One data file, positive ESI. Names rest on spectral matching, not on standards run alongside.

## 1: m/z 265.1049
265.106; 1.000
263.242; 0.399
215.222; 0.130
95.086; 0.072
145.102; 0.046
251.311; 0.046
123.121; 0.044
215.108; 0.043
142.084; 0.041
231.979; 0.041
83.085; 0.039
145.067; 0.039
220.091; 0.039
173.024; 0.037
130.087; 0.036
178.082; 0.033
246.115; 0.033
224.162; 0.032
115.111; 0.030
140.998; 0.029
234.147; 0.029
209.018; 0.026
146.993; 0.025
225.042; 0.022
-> No annotation. Retention 266 s.

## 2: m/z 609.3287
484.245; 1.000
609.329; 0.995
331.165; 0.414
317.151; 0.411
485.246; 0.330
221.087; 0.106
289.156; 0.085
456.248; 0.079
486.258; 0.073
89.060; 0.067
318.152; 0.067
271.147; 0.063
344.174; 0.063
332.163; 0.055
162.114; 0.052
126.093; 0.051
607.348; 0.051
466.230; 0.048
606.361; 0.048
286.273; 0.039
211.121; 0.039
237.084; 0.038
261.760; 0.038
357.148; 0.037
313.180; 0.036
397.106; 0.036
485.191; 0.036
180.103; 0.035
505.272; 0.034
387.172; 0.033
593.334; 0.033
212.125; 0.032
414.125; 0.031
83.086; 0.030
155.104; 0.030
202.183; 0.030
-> Ion C33H45N4O7+, likely [M+H]+ of C33H44N4O7; structure open. Class: Tetrapyrroles and derivatives. (p = 0.93). Retention 266 s.

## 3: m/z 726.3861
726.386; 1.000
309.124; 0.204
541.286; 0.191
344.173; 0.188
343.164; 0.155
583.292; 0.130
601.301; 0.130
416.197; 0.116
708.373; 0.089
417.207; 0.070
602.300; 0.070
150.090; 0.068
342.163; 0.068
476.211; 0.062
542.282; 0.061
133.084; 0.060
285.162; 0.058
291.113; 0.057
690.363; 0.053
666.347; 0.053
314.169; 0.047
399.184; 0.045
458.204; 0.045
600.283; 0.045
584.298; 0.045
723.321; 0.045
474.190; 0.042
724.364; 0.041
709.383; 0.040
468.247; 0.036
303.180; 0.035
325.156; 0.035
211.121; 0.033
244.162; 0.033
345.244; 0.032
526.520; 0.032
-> Level 4: C32H53FN9O7P | [M+H]+. Retention 278 s.

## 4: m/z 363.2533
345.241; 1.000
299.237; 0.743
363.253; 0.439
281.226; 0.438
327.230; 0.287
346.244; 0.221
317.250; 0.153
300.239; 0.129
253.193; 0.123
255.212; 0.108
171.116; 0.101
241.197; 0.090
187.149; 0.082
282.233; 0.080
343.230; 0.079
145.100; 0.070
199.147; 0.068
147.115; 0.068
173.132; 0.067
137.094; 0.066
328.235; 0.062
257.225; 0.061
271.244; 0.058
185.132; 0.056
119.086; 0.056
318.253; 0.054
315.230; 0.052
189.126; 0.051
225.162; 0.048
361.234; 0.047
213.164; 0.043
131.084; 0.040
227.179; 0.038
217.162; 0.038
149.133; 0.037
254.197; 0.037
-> Ion C22H35O4+, likely [M+H]+ of C22H34O4; structure open. (p = 0.93). Retention 279 s.

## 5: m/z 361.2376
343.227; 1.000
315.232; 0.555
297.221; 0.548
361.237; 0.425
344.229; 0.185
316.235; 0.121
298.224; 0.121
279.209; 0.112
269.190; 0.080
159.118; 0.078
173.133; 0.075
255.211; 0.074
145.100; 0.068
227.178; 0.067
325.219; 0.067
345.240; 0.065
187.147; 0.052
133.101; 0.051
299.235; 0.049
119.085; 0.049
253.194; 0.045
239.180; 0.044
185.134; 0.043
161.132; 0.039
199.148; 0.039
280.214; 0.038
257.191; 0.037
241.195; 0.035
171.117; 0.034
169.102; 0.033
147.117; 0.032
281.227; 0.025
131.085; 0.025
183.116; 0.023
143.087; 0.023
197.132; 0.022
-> Ion C22H33O4+, likely [M+H]+ of C22H32O4; structure open. (p = 0.97). Retention 281 s.
Possible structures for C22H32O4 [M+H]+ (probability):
CC(C(=O)O)C1CCC2C3CCC4CC5CCC4(C)C3(O5)C(=O)CC12C 10%
CC(=O)C1(O)CCC2C3CC=C4CC(OC=O)CCC4(C)C3CCC21C 3%
CC(=O)C1(C(=O)O)CCC2C3CC=C4CC(O)CCC4(C)C3CCC21C 3%
other 84%

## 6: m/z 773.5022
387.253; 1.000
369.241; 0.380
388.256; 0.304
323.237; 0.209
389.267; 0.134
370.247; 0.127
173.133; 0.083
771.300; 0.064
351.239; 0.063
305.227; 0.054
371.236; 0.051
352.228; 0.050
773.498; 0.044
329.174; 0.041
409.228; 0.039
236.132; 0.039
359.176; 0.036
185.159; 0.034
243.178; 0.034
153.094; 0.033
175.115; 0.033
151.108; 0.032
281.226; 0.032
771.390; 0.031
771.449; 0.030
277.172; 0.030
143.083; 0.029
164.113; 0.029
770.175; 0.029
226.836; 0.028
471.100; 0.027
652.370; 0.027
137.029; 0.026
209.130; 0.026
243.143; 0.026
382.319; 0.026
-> Composition C48H69O8+; not identified further. Class: Steroids and steroid derivatives. (p = 0.93). Retention 286 s.

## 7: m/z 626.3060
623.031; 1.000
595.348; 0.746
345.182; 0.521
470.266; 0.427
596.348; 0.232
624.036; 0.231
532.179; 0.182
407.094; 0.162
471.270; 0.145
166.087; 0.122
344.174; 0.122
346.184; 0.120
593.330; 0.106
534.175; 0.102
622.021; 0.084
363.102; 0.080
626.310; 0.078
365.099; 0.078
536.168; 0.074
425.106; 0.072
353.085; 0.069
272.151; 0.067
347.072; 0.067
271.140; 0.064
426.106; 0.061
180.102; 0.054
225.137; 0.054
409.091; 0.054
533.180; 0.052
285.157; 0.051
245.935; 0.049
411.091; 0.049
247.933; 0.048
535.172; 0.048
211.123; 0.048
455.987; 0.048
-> No annotation. Retention 286 s.

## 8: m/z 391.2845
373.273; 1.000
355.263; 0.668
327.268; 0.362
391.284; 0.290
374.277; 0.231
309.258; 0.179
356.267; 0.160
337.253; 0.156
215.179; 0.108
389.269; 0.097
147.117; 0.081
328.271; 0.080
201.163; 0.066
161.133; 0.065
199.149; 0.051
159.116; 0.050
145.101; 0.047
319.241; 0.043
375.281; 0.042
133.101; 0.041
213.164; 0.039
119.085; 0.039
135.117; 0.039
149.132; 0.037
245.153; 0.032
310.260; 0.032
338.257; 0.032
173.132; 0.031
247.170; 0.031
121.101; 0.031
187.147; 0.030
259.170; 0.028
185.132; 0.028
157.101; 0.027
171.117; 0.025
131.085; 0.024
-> C24H38O4, [M+H]+: 12-Ketolithocholic acid or an isomer (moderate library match). CC(CCC(=O)O)C1CCC2C3CCC4CC(O)CCC4(C)C3CC(=O)C12C. Class: Lipids and lipid-like molecules > Steroids and steroid derivatives. Retention 293 s.

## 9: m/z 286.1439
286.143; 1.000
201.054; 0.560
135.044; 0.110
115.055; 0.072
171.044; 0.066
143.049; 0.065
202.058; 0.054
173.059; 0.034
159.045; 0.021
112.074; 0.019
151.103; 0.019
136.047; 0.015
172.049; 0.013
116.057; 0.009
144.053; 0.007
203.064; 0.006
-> Piperine, C17H19NO3, [M+H]+, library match (level 2). SMILES O=C(C=CC=Cc1ccc2c(c1)OCO2)N1CCCCC1. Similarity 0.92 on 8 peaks. Retention 298 s.

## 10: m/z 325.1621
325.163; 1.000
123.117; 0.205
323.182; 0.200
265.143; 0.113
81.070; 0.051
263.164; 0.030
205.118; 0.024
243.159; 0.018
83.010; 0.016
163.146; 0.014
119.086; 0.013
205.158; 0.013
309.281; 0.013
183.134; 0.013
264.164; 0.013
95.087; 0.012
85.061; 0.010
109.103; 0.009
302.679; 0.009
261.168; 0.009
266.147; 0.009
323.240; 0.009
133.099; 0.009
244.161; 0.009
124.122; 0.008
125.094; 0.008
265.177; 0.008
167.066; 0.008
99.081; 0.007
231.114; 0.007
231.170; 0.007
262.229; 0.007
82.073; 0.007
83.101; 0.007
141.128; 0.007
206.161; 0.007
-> Ion C15H26NaO6+, likely [M+Na]+ of C15H26O6; structure open. (p = 0.96). Retention 301 s.
Possible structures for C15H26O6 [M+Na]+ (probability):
2,2-bis(acetyloxymethyl)heptyl acetate, CCCCCC(COC(C)=O)(COC(C)=O)COC(C)=O 8%
(3,6-diacetyloxy-2,4-dimethylheptyl) acetate, CC(=O)OCC(C)C(OC(C)=O)C(C)CC(C)OC(C)=O 8%
other 84%

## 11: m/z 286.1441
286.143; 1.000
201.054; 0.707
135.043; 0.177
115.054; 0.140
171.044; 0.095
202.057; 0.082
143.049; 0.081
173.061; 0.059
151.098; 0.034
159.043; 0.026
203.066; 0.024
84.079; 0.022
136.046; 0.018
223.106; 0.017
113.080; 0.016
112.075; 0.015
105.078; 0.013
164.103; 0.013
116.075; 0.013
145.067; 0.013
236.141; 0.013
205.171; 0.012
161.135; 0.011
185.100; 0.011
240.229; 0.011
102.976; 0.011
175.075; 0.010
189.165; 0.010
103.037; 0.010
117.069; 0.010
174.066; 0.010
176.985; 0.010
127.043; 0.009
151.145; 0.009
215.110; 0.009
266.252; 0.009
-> Composition C17H20NO3+; not identified further. Class: Benzodioxoles. (p = 1.00). Retention 301 s.

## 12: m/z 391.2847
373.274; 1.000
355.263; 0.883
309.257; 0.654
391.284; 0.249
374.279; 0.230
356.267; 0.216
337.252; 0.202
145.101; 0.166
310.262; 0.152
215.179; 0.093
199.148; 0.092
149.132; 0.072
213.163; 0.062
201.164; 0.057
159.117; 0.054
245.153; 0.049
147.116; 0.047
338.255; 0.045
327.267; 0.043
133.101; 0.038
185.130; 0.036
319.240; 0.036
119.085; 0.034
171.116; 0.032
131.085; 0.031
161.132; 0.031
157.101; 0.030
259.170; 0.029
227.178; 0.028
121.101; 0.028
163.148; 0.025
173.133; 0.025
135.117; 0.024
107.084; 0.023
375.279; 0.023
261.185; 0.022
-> [M+H]+ of 12-Ketolithocholic acid (C24H38O4); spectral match. CC(CCC(=O)O)C1CCC2C3CCC4CC(O)CCC4(C)C3CC(=O)C12C. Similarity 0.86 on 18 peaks. Retention 304 s.

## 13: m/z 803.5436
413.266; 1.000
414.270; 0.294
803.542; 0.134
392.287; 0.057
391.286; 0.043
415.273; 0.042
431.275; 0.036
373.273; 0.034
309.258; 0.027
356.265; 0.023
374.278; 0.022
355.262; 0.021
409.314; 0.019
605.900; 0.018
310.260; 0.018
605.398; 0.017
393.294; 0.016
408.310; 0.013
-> Composition C48H76NaO8+; not identified further. Class: Steroids and steroid derivatives. (p = 1.00). Retention 304 s.

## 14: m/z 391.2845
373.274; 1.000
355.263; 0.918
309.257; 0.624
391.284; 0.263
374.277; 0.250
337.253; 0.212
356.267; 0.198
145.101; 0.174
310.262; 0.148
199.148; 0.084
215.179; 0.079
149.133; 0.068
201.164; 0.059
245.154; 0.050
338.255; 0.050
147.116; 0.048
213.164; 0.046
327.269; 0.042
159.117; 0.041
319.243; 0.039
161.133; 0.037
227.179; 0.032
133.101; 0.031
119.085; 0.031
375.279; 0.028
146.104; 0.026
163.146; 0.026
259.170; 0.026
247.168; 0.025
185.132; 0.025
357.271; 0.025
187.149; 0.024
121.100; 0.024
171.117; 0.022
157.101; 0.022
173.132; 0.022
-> [M+H]+, C24H38O4, CC(CCC(=O)O)C1CCC2C3CCC4CC(O)CCC4(C)C3CC(=O)C12C, 12-Ketolithocholic acid [level 2]. Compound class: Lipids and lipid-like molecules / Steroids and steroid derivatives. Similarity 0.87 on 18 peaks. Retention 305 s.

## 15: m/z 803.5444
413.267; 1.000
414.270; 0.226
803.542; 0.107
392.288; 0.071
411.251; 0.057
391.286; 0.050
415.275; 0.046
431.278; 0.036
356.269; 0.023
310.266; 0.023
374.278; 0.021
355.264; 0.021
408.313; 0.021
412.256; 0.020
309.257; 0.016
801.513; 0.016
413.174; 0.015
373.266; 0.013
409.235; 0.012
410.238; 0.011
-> Composition C48H76NaO8+; not identified further. Class: Steroids and steroid derivatives. (p = 1.00). Retention 306 s.

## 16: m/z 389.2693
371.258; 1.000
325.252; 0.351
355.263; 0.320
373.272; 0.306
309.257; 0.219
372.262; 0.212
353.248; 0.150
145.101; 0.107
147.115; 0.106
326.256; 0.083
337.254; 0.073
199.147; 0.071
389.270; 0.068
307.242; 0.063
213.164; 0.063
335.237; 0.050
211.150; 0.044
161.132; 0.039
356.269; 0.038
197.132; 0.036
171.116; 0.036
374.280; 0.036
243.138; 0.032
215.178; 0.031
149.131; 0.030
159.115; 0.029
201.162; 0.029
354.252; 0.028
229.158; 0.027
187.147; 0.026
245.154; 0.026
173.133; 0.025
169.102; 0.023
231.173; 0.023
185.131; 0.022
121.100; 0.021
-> Composition C24H37O4+; not identified further. Class: Steroids and steroid derivatives. (p = 1.00). Retention 306 s.
Possible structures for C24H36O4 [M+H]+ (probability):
3,12-Diketocholanic acid, CC(CCC(=O)O)C1CCC2C3CCC4CC(=O)CCC4(C)C3CC(=O)C12C 20%
other 80%

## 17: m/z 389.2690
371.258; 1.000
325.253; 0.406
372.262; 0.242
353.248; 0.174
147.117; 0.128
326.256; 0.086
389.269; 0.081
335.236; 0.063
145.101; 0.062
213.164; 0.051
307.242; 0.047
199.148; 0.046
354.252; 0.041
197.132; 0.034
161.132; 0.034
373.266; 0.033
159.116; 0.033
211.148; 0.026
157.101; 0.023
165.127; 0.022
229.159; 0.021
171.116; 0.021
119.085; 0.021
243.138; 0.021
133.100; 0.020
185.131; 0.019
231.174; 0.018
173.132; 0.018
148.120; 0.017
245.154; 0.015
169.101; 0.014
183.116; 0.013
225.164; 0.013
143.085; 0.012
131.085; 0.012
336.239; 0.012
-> Composition C24H37O4+; not identified further. (p = 1.00). Retention 307 s.

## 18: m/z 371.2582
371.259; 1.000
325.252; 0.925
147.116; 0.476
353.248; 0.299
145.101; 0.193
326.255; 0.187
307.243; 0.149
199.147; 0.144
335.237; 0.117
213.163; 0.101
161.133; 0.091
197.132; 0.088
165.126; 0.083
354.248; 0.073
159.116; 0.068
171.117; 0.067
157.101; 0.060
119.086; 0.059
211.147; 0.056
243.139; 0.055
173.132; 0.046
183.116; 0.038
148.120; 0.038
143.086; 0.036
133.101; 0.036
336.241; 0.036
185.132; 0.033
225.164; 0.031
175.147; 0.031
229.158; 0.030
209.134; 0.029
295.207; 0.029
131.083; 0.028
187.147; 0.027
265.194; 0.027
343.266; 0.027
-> Composition C24H35O3+; not identified further. Class: Steroids and steroid derivatives. May be an in-source fragment. (p = 1.00). Retention 307 s.

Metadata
Organism or sample type: Homo sapiens
MS platform: maXis impact HD
Material: stool (fecal swab)
Method: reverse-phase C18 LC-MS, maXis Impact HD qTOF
Extract: 90% ethanol-water
Study: American Gut Phase 1 - Metabolomics
